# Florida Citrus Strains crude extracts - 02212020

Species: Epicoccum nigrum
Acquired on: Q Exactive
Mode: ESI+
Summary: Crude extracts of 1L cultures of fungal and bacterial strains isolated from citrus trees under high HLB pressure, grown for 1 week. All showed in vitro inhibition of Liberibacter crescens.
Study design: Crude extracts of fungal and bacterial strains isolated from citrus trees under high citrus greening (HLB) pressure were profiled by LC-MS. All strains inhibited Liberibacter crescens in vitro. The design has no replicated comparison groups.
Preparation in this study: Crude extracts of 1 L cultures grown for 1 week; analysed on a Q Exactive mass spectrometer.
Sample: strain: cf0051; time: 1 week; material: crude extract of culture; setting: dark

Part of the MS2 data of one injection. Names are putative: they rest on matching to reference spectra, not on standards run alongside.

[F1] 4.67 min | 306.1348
large, >40%: m/z 101.0605 [C5H9O2+] / 129.0552 [C6H9O3+] / 160.0763 [C10H10NO+]
medium, 10-40%: m/z 178.0869 [C10H12NO2+]
small, <10%: m/z 97.0655 / 99.0449 / 113.0604 [C6H9O2+] / 118.0660 / 130.0660 / 131.0707 / 132.0451 [C8H6NO+] / 132.0814 [C9H10N+] / 139.0759 / 216.1029 / 256.0977 [C15H14NO3+ loss of CH6O2] / 274.1080 [C15H16NO4+ loss of CH4O] / 288.1258 / 306.1337 [C16H20NO5+ precursor]
-> Likely formula C16H19NO5 ([M+H]+, ion C16H20NO5+). (p = 0.79)

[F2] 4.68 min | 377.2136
large, >40%: m/z 163.0733 [C6H7N6+] / 177.0890 / 207.0996
medium, 10-40%: m/z 239.1259 [C8H19N2O6+] / 269.1365 / 283.1522 [C11H19N6O3+ loss of C3H10O3]
small, <10%: m/z 89.0606 / 121.0654 / 122.0687 / 165.0907 / 166.0950 / 225.1104 / 253.1415 [C9H21N2O6+] / 287.1471 / 301.1628 / 315.1788 / 360.2114
-> Best structure, with high confidence: COCN(CO)c1nc(N(COC)COC)nc(N(COC)COC)n1 (C14H28N6O6, [M+H]+). Class: Organonitrogen compounds. (p = 0.95).
Ranked candidates for C14H28N6O6 [M+H]+: 95% COCN(CO)c1nc(N(COC)COC)nc(N(COC)COC)n1; 5% not listed

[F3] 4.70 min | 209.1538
large, >40%: m/z 107.0863 [C8H11+] / 133.1017 [C10H13+ loss of C3H8O2] / 151.1123 [C10H15O+ loss of C3H6O]
medium, 10-40%: m/z 81.0708 [C6H9+] / 85.0656 [C5H9O+] / 93.0707 [C7H9+] / 95.0863 [C7H11+] / 99.0812 [C6H11O+] / 105.0706 [C8H9+] / 109.0655 [C7H9O+] / 109.1019 [C8H13+] / 121.1018 [C9H13+ loss of C4H8O2] / 131.0861 [C10H11+ loss of C3H10O2] / 149.1331 [C11H17+ loss of C2H4O2] / 153.1029 / 173.1331 [C13H17+ loss of 2 H2O] / 191.1428 / 209.1523 [C13H21O2+ precursor]
-> Composition C13H21O2+; not identified further. (p = 1.00)

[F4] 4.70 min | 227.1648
large, >40%: m/z 121.1017 [C9H13+] / 133.1016 [C10H13+ loss of C3H10O3] / 151.1122 [C10H15O+ loss of C3H8O2] / 173.1330 [C13H17+ loss of 3 H2O] / 191.1435 [C13H19O+ loss of 2 H2O]
medium, 10-40%: m/z 81.0707 [C6H9+] / 85.0656 [C5H9O+] / 93.0706 [C7H9+] / 95.0863 [C7H11+] / 105.0705 [C8H9+] / 107.0862 [C8H11+] / 109.1018 [C8H13+] / 131.0860 [C10H11+ loss of C3H12O3] / 147.1172 [C11H15+ loss of C2H8O3] / 149.1329 [C11H17+ loss of C2H6O3] / 209.1541 [C13H21O2+ loss of H2O]
small, <10%: m/z 145.1015 [C11H13+ loss of C2H10O3] / 163.1485 [C12H19+ loss of CH2O2 + H2O]
-> Likely formula C13H22O3 ([M+H]+, ion C13H23O3+). (p = 0.84)

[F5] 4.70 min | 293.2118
large, >40%: m/z 93.0706 [C7H9+] / 95.0863 [C7H11+] / 107.0862 [C8H11+] / 119.0861 [C9H11+] / 121.1017 [C9H13+] / 125.0966 [C8H13O+] / 133.1016 [C10H13+] / 135.1172 [C10H15+] / 147.1172 [C11H15+] / 159.1173 [C12H15+] / 161.1329 [C12H17+] / 173.1330 [C13H17+] / 175.1487 [C13H19+] / 229.1956 [C17H25+ loss of CH2O2 + H2O]
medium, 10-40%: m/z 81.0707 [C6H9+] / 145.1016 [C11H13+] / 189.1643 [C14H21+] / 201.1643 [C15H21+ loss of C3H8O3]
-> Composition C18H29O3+; not identified further. Class: Fatty Acyls. (p = 1.00)

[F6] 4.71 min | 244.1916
large, >40%: m/z 121.1018 [C9H13+] / 133.1017 [C10H13+] / 151.1123 [C10H15O+ loss of C3H11NO2] / 173.1331 [C13H17+ loss of H9NO3] / 191.1437 [C13H19O+ loss of 2 H2O + NH3] / 209.1543 [C13H21O2+ loss of H2O + NH3]
medium, 10-40%: m/z 81.0707 [C6H9+] / 85.0656 [C5H9O+] / 93.0707 [C7H9+] / 95.0863 [C7H11+] / 105.0706 [C8H9+] / 107.0862 [C8H11+] / 131.0861 [C10H11+] / 147.1173 [C11H15+ loss of C2H11NO3] / 149.1330 [C11H17+ loss of C2H9NO3] / 167.1435 [C11H19O+ loss of C2H7NO2]
small, <10%: m/z 109.1019 [C8H13+] / 163.1486 [C12H19+ loss of CH7NO3]
-> Composition C13H26NO3+; not identified further. (p = 1.00)

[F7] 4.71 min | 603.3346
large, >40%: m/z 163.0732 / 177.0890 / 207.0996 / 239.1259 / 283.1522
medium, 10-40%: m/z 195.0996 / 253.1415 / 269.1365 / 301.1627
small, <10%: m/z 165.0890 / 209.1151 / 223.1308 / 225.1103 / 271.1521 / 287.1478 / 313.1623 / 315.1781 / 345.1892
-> No annotation.

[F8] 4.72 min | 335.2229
large, >40%: m/z 93.0707 [C7H9+] / 125.0967 [C8H13O+] / 147.1174 [C11H15+] / 193.1231 [C12H17O2+] / 317.2121 [C20H29O3+ loss of H2O]
medium, 10-40%: m/z 81.0708 [C6H9+] / 95.0500 [C6H7O+] / 105.0706 [C8H9+] / 107.0863 [C8H11+] / 109.1019 [C8H13+] / 111.0811 [C7H11O+] / 119.0862 [C9H11+] / 121.1018 [C9H13+] / 133.1018 [C10H13+] / 149.0966 [C10H13O+] / 150.1045 / 299.2016 [C20H27O2+ loss of 2 H2O] / 335.2208 [C20H31O4+ precursor]
-> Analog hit: FA 18:2;O3 | [M+H-2H2O]+ | delta +42.0106 | +C2H2O. 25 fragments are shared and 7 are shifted. That gives C20H31O4+. The scaffold is a hypothesis.

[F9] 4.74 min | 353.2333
large, >40%: m/z 353.2301 [C20H33O5+ precursor]
medium, 10-40%: m/z 109.1019 [C8H13+] / 147.1174 [C11H15+] / 317.2122 [C20H29O3+ loss of 2 H2O]
small, <10%: m/z 93.0707 [C7H9+] / 95.0500 [C6H7O+] / 105.0707 [C8H9+] / 107.0863 [C8H11+] / 111.0450 / 119.0862 [C9H11+] / 121.1017 [C9H13+] / 145.1017 [C11H13+] / 149.0968 [C10H13O+] / 153.0916 [C9H13O2+] / 193.1232 [C12H17O2+] / 207.1388 [C13H19O2+] / 299.2017 [C20H27O2+ loss of 3 H2O] / 335.2223 [C20H31O4+ loss of H2O]
-> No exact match. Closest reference: FA 18:2;O3 ([M+H-H2O]+ 311.2217), shifted by +42.0106 (+C2H2O). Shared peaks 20, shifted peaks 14. Ion formula C20H33O5+. Treat the relationship as a lead only.

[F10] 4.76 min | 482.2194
large, >40%: m/z 107.0499 [C7H7O+]
medium, 10-40%: m/z 173.1333 [C13H17+] / 215.1439 [C15H19O+] / 241.1232 [C16H17O2+] / 250.0719 [C12H12NO5+] / 270.1497 [C17H20NO2+] / 296.1654 [C19H22NO2+] / 322.1449 [C20H20NO3+] / 378.2078 [C24H28NO3+] / 418.2025 [C26H28NO4+ loss of CH2O2 + H2O] / 420.2184 [C26H30NO4+ loss of CH2O3] / 446.1979 [C27H28NO5+ loss of 2 H2O] / 464.2087 [C27H30NO6+ loss of H2O]
small, <10%: m/z 126.0192 [C5H4NO3+] / 218.0822 [C12H12NO3+] / 312.1603 [C19H22NO3+] / 340.1550 [C20H22NO4+] / 482.2195 [C27H32NO7+ precursor]
-> Composition C27H32NO7+; not identified further. (p = 0.98)

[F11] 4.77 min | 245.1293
large, >40%: m/z 120.0815 [C8H10N+] / 181.0980 [C9H13N2O2+ loss of C5H4] / 186.0921 [C12H12NO+ loss of C2H5NO] / 245.1296 [C14H17N2O2+ precursor]
medium, 10-40%: m/z 98.0609 [C5H8NO+] / 154.0744 [C7H10N2O2+•] / 158.0971 [C11H12N+ loss of C3H5NO2]
small, <10%: m/z 107.0864 / 121.1019 [C9H13+] / 125.0718 [C6H9N2O+] / 159.0924 [C10H11N2+ loss of C4H6O2] / 168.0818 [C12H10N+ loss of C2H7NO2] / 174.1362 / 187.1482 / 199.1240 [C13H15N2+ loss of CH2O2] / 201.1030 [C12H13N2O+ loss of C2H4O] / 217.1342 [C13H17N2O+ loss of CO] / 227.1192 [C14H15N2O+ loss of H2O]
-> Composition C14H17N2O2+; not identified further. (p = 1.00)

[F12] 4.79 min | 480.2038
large, >40%: m/z 248.0560 [C12H10NO5+] / 480.2030 [C27H30NO7+ precursor]
medium, 10-40%: m/z 204.0662 [C11H10NO3+] / 216.0662 [C12H10NO3+] / 374.1761 [C24H24NO3+] / 402.1711 [C25H24NO4+ loss of C2H6O3] / 462.1923 [C27H28NO6+ loss of H2O]
small, <10%: m/z 134.0605 / 189.1280 [C13H17O+] / 203.1437 [C14H19O+] / 215.1437 [C15H19O+] / 230.0453 [C12H8NO4+] / 230.0818 [C13H12NO3+] / 233.1542 [C15H21O2+] / 398.1761 / 400.1935 [C26H26NO3+ loss of CH4O4] / 416.1869 [C26H26NO4+ loss of CH2O2 + H2O] / 444.1819 [C27H26NO5+ loss of 2 H2O]
-> Likely formula C27H29NO7 ([M+H]+, ion C27H30NO7+). (p = 0.75)

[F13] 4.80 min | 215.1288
large, >40%: m/z 109.1019 [C8H13+] / 133.1017 [C10H13+ loss of CH6O4] / 151.1123 [C10H15O+ loss of CH2O2 + H2O]
medium, 10-40%: m/z 81.0708 [C6H9+] / 91.0551 [C7H7+] / 93.0707 [C7H9+] / 105.0706 [C8H9+] / 107.0863 [C8H11+] / 123.0811 / 123.1174 [C9H15+ loss of C2H4O4]
small, <10%: m/z 83.0500 [C5H7O+] / 95.0863 / 97.0656 / 99.0448 / 113.0603 [C6H9O2+] / 127.0759 / 169.1228 / 215.1287 [C11H19O4+ precursor]
-> Tentative: 2-Undecenedioic acid (C11H18O4, [M+H]+), O=C(O)C=CCCCCCCCC(=O)O, or a close isomer.

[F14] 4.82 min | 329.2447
large, >40%: m/z 100.0765 [C5H10NO+]
medium, 10-40%: m/z 99.0925 [C5H11N2+] / 270.2072 [C15H28NO3+ loss of C2H5NO]
small, <10%: m/z 81.0709 / 93.0707 / 95.0863 / 107.0864 / 117.1029 [C5H13N2O+] / 133.1016 / 141.1278 / 151.1122 / 161.0965 / 215.0829 / 275.2013 / 284.2234 / 301.2497 [C16H33N2O3+ loss of CO] / 311.2339 [C17H31N2O3+ loss of H2O] / 329.2453 [C17H33N2O4+ precursor]
-> Likely formula C17H32N2O4 ([M+H]+, ion C17H33N2O4+). (p = 0.84)

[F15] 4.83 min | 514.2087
large, >40%: m/z 231.1390 [C15H19O2+] / 249.1492 [C15H21O3+] / 267.1602 [C15H23O4+] / 358.1667 [C20H24NO5+] / 359.1740 [C20H25NO5+•]
medium, 10-40%: m/z 126.0192 [C5H4NO3+] / 165.0904 / 189.1288 [C13H17O+] / 248.0560 [C12H10NO5+] / 270.1488 [C14H22O5+•] / 332.1516 [C18H22NO5+] / 375.1716 / 392.1723 [C20H26NO7+] / 454.1867 [C25H28NO7+ loss of C2H4O2] / 462.1920 / 481.2104 / 496.1957 / 514.2116 [C27H32NO9+ precursor]
-> Composition C27H32NO9+; not identified further. Another ion of the same compound would help confirm this. (p = 0.91)

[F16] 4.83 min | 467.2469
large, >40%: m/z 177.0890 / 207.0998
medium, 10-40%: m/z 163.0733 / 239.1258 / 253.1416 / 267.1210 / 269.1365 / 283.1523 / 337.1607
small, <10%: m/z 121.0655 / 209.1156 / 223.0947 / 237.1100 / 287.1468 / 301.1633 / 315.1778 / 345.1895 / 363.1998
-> Unassigned.

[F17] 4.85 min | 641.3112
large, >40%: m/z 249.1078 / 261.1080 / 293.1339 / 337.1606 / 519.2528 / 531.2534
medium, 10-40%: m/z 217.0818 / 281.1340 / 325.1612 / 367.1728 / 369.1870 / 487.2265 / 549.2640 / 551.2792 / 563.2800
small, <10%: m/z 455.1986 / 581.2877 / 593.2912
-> No confident match or formula.

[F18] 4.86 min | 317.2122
large, >40%: m/z 147.1174 [C11H15+] / 149.0967 [C10H13O+] / 317.2115 [C20H29O3+ precursor]
medium, 10-40%: m/z 81.0708 [C6H9+] / 93.0707 [C7H9+] / 95.0864 [C7H11+] / 105.0706 [C8H9+] / 107.0863 [C8H11+] / 109.1020 [C8H13+] / 119.0862 [C9H11+] / 121.1018 [C9H13+] / 123.0811 [C8H11O+] / 133.1018 [C10H13+] / 145.1018 [C11H13+] / 150.1045 [C10H14O+•] / 157.1017 [C12H13+] / 159.1175 [C12H15+] / 299.2018 [C20H27O2+ loss of H2O]
-> Likely formula C20H28O3 ([M+H]+, ion C20H29O3+). (p = 0.72)

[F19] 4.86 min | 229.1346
large, >40%: m/z 229.1344 [C14H17N2O+ precursor]
medium, 10-40%: m/z 138.0793 [C7H10N2O+•] / 211.1233 [C14H15N2+ loss of H2O]
small, <10%: m/z 81.0708 [C6H9+] / 91.0551 [C7H7+] / 95.0864 [C7H11+] / 105.0706 [C8H9+] / 109.0768 [C6H9N2+] / 109.1020 [C8H13+] / 123.1174 / 133.1019 [C10H13+ loss of C4H4N2O] / 147.1175 [C11H15+ loss of C3H2N2O] / 165.1282 / 181.0977 / 184.1128 [C13H14N+ loss of CH3NO] / 194.0974 [C14H12N+ loss of H2O + NH3] / 196.0995 / 211.0906
-> Likely formula C14H16N2O ([M+H]+, ion C14H17N2O+). (p = 0.98)

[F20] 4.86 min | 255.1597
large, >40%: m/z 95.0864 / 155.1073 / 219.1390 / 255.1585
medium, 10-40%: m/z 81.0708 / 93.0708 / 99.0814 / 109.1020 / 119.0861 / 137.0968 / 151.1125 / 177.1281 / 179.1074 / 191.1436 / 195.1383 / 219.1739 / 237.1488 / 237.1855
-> Unknown.

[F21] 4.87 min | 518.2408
large, >40%: m/z 136.0763 [C8H10NO+]
medium, 10-40%: m/z 482.2191 [C27H32NO7+ loss of 2 H2O] / 500.2302 [C27H34NO8+ loss of H2O]
small, <10%: m/z 91.0551 [C7H7+] / 107.0499 / 107.0867 / 119.0496 [C8H7O+] / 162.0560 [C9H8NO2+] / 175.1130 [C12H15O+] / 190.0872 / 215.1436 [C15H19O+] / 217.1607 [C15H21O+] / 233.1543 / 248.0568 / 257.1553 [C17H21O2+] / 260.0923 [C14H14NO4+] / 285.1507 [C18H21O3+] / 436.2141 [C26H30NO5+ loss of CH6O4]
-> Best ion formula, uncertain: C27H36NO9+. (p = 0.89)

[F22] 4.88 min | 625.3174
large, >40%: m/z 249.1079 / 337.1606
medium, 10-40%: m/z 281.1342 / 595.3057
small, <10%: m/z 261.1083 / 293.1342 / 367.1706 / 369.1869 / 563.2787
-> Unassigned.

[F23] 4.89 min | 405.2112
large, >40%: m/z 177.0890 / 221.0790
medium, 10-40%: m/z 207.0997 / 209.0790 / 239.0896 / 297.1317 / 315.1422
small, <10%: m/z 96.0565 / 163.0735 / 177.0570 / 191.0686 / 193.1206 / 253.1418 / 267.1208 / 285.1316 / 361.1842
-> No confident match or formula.

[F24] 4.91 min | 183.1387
large, >40%: m/z 101.0605 [C5H9O2+ loss of C6H10] / 107.0863 [C8H11+ loss of C3H8O2] / 147.1174 [C11H15+ loss of 2 H2O]
medium, 10-40%: m/z 79.0551 [C6H7+] / 81.0708 [C6H9+] / 83.0500 [C5H7O+] / 83.0864 [C6H11+] / 95.0864 [C7H11+ loss of C4H8O2] / 105.0707 [C8H9+ loss of C3H10O2] / 113.9644 / 119.0862 [C9H11+ loss of C2H8O2] / 123.1175 [C9H15+ loss of C2H4O2] / 125.0967 [C8H13O+ loss of C3H6O] / 165.1281 [C11H17O+ loss of H2O]
small, <10%: m/z 91.0551 [C7H7+ loss of C4H12O2] / 121.1019 [C9H13+ loss of C2H6O2] / 141.1279 [C9H17O+ loss of C2H2O] / 183.1385 [C11H19O2+ precursor]
-> Likely formula C11H18O2 ([M+H]+, ion C11H19O2+). (p = 0.72)

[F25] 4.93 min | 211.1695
large, >40%: m/z 99.0448 [C5H7O2+] / 133.1017 [C10H13+ loss of C3H10O2] / 135.1173 [C10H15+ loss of C3H8O2] / 175.1487 [C13H19+ loss of 2 H2O]
medium, 10-40%: m/z 93.0707 [C7H9+] / 95.0863 [C7H11+] / 107.0862 [C8H11+] / 119.0861 / 141.0914 [C8H13O2+ loss of C5H10]
small, <10%: m/z 81.0708 [C6H9+] / 83.0864 [C6H11+] / 97.0656 [C6H9O+] / 105.0706 [C8H9+] / 109.1019 [C8H13+] / 123.0811 [C8H11O+ loss of C5H12O] / 123.1174 [C9H15+ loss of C4H8O2] / 153.1278 [C10H17O+ loss of C3H6O] / 193.1593 [C13H21O+ loss of H2O]
-> Likely formula C13H22O2 ([M+H]+, ion C13H23O2+). (p = 0.96)

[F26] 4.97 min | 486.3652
large, >40%: m/z 103.0762 [C5H11O2+] / 117.0917 [C6H13O2+] / 161.1178 [C8H17O3+]
medium, 10-40%: m/z 101.0605 [C5H9O2+] / 115.0761 [C6H11O2+] / 175.1337 [C9H19O3+] / 219.1600 [C11H23O4+] / 469.3385 [C23H49O9+ loss of NH3]
small, <10%: m/z 91.0552 / 97.0656 / 99.0813 [C6H11O+] / 101.0968 [C6H13O+] / 190.0872 / 233.1754 [C12H25O4+] / 237.1708 / 277.2018 / 295.2126 [C14H31O6+] / 398.1796
-> Likely formula C23H48O9 ([M+NH4]+, ion C23H52NO9+). (p = 0.98)

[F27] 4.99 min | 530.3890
large, >40%: m/z 103.0761 [C5H11O2+] / 117.0917 [C6H13O2+] / 161.1179 [C8H17O3+]
medium, 10-40%: m/z 89.0606 [C4H9O2+] / 101.0605 [C5H9O2+] / 115.0760 [C6H11O2+] / 147.1021 [C7H15O3+] / 175.1338 [C9H19O3+] / 205.1441 [C10H21O4+] / 219.1595 [C11H23O4+]
small, <10%: m/z 87.0450 [C4H7O2+] / 99.0814 [C6H11O+] / 140.0692 / 233.1760 / 248.0565 / 263.1860 / 513.3646 [C25H53O10+ loss of NH3] / 530.3818
-> Likely formula C25H52O10 ([M+NH4]+, ion C25H56NO10+). Class: Organooxygen compounds. (p = 0.96)

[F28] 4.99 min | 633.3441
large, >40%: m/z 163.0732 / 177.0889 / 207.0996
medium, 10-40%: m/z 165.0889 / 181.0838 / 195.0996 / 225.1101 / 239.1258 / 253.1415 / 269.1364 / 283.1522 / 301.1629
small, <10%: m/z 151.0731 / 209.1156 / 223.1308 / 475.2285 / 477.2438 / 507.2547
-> Not annotated.

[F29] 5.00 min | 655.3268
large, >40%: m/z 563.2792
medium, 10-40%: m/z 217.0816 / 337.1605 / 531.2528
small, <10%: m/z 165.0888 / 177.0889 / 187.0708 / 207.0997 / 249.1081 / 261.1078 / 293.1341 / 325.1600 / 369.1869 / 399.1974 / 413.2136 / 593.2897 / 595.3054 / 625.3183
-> Unknown.
